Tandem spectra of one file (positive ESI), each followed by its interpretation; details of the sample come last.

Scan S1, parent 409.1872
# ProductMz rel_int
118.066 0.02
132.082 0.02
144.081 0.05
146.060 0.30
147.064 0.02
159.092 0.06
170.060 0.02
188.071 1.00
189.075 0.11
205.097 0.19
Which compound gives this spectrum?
The ion is C22H25N4O4+. It comes off at 0.9 min.
Possible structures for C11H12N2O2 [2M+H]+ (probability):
- Tryptophan, NC(Cc1c[nH]c2ccccc12)C(=O)O 0.30
- other 0.70

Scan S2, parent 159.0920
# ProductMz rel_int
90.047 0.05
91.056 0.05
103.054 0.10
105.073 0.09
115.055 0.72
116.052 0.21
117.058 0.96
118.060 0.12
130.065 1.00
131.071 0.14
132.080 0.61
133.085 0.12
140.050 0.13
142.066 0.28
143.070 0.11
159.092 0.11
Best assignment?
Likely formula C10H10N2 ([M+H]+, ion C10H11N2+). It comes off at 0.9 min.
Possible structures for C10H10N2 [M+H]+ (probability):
- 1,2,3,4-tetrahydropyrrolo[2,3-b]indole, c1ccc2c3c([nH]c2c1)NCC3 0.39
- 3-(aziridin-2-yl)-1H-indole, c1ccc2c(C3CN3)c[nH]c2c1 0.10
- 2-(1H-indol-3-yl)ethanimine, N=CCc1c[nH]c2ccccc12 0.06
- other 0.45

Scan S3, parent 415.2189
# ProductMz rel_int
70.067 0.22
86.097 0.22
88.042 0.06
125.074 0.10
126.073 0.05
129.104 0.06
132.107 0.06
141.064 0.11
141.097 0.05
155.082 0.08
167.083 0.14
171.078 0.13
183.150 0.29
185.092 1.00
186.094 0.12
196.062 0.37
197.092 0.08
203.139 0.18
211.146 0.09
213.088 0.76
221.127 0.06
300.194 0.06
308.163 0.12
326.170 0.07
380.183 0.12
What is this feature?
Likely formula C18H30N4O7 ([M+H]+, ion C18H31N4O7+). It comes off at 1.4 min.
Possible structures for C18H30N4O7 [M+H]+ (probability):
- CC(C)CC(NC(=O)C1CCCN1C(=O)C(N)CC(=O)O)C(=O)NC(C)C(=O)O (in silico) 0.15
- CCC(C)C(NC(=O)C1CCCN1C(=O)C(N)CC(=O)O)C(=O)NC(C)C(=O)O (in silico) 0.05
- other 0.80

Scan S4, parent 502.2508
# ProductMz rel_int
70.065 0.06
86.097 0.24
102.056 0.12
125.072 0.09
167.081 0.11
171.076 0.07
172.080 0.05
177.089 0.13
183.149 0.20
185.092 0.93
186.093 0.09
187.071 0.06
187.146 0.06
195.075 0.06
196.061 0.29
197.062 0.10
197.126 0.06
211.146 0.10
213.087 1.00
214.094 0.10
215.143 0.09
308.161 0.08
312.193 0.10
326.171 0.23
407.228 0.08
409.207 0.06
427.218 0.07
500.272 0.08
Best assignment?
Likely formula C21H35N5O9 ([M+H]+, ion C21H36N5O9+). It comes off at 1.2 min.

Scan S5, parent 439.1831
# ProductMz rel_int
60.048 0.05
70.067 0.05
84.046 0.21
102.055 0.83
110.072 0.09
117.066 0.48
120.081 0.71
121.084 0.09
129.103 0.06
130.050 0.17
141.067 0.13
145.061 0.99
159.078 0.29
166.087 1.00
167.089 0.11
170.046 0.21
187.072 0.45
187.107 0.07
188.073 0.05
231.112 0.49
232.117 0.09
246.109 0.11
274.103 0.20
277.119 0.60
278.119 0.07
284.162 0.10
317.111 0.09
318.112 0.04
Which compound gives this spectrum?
Likely formula C19H26N4O8 ([M+H]+, ion C19H27N4O8+). It comes off at 1.4 min.
Possible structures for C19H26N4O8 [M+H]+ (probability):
- NC(CO)C(=O)NCC(=O)NC(CCC(=O)O)C(=O)NC(Cc1ccccc1)C(=O)O (in silico) 0.23
- other 0.77

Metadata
Source given for the study: food metagenome
Instrument: maXis
Preparation in this study: Ethanol extraction (FoodOmics protocol); C18 reversed-phase UHPLC; Bruker maXis Impact qTOF, positive polarity, MS and MS/MS.
Method: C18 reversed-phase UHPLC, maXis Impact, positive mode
Extract: ethanol
Material: beef
Dataset: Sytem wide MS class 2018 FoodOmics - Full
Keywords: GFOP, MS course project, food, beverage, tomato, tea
